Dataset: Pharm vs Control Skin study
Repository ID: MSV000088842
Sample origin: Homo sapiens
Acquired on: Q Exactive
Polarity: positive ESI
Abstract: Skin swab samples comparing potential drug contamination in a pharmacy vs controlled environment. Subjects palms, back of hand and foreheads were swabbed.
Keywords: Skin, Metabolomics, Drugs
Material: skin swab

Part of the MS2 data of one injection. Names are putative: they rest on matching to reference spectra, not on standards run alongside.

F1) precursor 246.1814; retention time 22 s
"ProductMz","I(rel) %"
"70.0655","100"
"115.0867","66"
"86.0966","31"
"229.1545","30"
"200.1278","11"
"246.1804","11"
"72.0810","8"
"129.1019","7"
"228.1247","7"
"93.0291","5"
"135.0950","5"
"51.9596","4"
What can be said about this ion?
Ion C11H24N3O3+, likely [M+H]+ of C11H23N3O3; structure open. Class: Carboxylic acids and derivatives.
Ranked candidates for C11H23N3O3 [M+H]+: 2-[[(2R)-2,5-diaminopentanoyl]amino]-4-methylpentanoic acid, CC(C)CC(NC(=O)C(N)CCCN)C(=O)O (in silico) 12%; 2-[[(2S)-2,5-diaminopentanoyl]amino]-3-methylpentanoic acid, CCC(C)C(NC(=O)C(N)CCCN)C(=O)O (in silico) 7%; other 81%
Fragment ions: m/z 70.0655 C4H8N+; m/z 72.0810 C4H10N+; m/z 86.0966 C5H12N+; m/z 115.0867 C5H11N2O+; m/z 129.1019 C6H13N2O+; m/z 200.1278 C10H18NO3+ (loss of CH6N2); m/z 229.1545 C11H21N2O3+ (loss of NH3); m/z 246.1804 C11H24N3O3+ precursor

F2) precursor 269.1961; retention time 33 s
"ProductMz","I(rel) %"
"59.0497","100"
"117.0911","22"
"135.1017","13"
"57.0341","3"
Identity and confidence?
Composition C12H29O6+; not identified further. Class: Organooxygen compounds.
Fragment ions: m/z 59.0497 C3H7O+; m/z 117.0911 C6H13O2+; m/z 135.1017 C6H15O3+

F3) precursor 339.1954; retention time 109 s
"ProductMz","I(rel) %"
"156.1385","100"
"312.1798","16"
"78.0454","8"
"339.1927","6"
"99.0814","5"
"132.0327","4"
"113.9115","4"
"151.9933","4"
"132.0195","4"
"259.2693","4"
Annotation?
No confident match or formula.

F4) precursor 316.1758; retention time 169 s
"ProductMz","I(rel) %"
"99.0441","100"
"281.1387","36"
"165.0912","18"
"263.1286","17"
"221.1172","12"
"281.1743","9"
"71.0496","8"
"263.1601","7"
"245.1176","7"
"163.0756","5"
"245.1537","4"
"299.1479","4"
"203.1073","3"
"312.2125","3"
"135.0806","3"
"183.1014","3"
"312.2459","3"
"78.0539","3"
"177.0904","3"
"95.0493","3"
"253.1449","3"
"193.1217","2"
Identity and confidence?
Composition C15H26NO6+; not identified further.
Fragment ions: m/z 71.0496 C4H7O+; m/z 99.0441 C5H7O2+; m/z 163.0756 C10H11O2+; m/z 165.0912 C10H13O2+; m/z 221.1172 C13H17O3+ (loss of C2H9NO3); m/z 245.1176 C15H17O3+ (loss of H9NO3); m/z 263.1286 C15H19O4+ (loss of 2 H2O + NH3); m/z 281.1387 C15H21O5+ (loss of H2O + NH3)

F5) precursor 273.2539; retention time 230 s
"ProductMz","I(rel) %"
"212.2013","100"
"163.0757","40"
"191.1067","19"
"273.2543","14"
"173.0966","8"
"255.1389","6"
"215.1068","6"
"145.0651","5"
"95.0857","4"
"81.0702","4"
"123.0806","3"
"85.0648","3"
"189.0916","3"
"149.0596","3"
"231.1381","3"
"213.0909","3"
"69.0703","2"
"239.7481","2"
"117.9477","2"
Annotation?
Composition C15H33N2O2+; not identified further.
Fragment ions: m/z 95.0857 C7H11+; m/z 212.2013 C13H26NO+ (loss of C2H7NO); m/z 273.2543 C15H33N2O2+ precursor

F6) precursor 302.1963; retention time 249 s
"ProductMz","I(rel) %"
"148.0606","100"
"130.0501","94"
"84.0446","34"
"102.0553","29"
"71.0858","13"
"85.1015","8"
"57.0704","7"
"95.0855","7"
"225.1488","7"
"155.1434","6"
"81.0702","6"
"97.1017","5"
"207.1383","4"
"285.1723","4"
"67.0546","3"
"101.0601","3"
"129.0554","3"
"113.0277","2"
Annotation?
Neutral formula C15H27NO5 ([M+H]+); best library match Glu-C10:0, SMILES C(CC)CCCCCCC(=O)NC(CCC(=O)O)C(=O)O. Stereochemistry is not determined.
Fragment ions: m/z 57.0704 C4H9+; m/z 67.0546 C5H7+; m/z 71.0858 C5H11+; m/z 81.0702 C6H9+; m/z 84.0446 C4H6NO+; m/z 85.1015 C6H13+; m/z 95.0855 C7H11+; m/z 102.0553 C4H8NO2+; m/z 130.0501 C5H8NO3+; m/z 148.0606 C5H10NO4+; m/z 155.1434 C10H19O+

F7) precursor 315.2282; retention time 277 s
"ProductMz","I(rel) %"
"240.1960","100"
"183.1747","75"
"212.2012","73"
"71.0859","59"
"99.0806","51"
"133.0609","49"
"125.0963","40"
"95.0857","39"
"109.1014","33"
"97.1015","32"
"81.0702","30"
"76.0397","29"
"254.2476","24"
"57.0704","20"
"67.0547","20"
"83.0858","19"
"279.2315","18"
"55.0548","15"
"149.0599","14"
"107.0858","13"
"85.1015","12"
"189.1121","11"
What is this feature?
Ion C16H31N2O4+, likely [M+H]+ of C16H30N2O4; structure open. Class: Carboxylic acids and derivatives.
Ranked candidates for C16H30N2O4 [M+H]+: 2-[[2-(dodecanoylamino)acetyl]amino]acetic acid, CCCCCCCCCCCC(=O)NCC(=O)NCC(=O)O 44%; other 56%
Fragment ions: m/z 55.0548 C4H7+; m/z 57.0704 C4H9+; m/z 67.0547 C5H7+; m/z 71.0859 C5H11+; m/z 76.0397 C2H6NO2+; m/z 81.0702 C6H9+; m/z 83.0858 C6H11+; m/z 85.1015 C6H13+; m/z 95.0857 C7H11+; m/z 97.1015 C7H13+; m/z 99.0806 C6H11O+; m/z 107.0858 C8H11+; m/z 109.1014 C8H13+; m/z 125.0963 C8H13O+; m/z 133.0609 C4H9N2O3+; m/z 149.0599 C9H9O2+; m/z 183.1747 C12H23O+; m/z 189.1121 C9H17O4+; m/z 212.2012 C13H26NO+; m/z 240.1960 C14H26NO2+ (loss of C2H5NO2)

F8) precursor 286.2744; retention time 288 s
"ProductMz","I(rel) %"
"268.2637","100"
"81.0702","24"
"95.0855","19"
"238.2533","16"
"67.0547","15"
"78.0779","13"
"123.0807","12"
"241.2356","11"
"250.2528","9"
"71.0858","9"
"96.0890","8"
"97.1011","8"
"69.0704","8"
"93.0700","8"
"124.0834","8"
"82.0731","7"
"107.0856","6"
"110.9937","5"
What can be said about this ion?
Ion C17H36NO2+, likely [M+H]+ of C17H35NO2; structure open. Class: Organooxygen compounds.
Fragment ions: m/z 67.0547 C5H7+; m/z 69.0704 C5H9+; m/z 71.0858 C5H11+; m/z 81.0702 C6H9+; m/z 93.0700 C7H9+; m/z 95.0855 C7H11+; m/z 97.1011 C7H13+; m/z 107.0856 C8H11+; m/z 123.0807 C8H11O+; m/z 238.2533 C16H32N+ (loss of CH4O2); m/z 250.2528 C17H32N+ (loss of 2 H2O); m/z 268.2637 C17H34NO+ (loss of H2O)
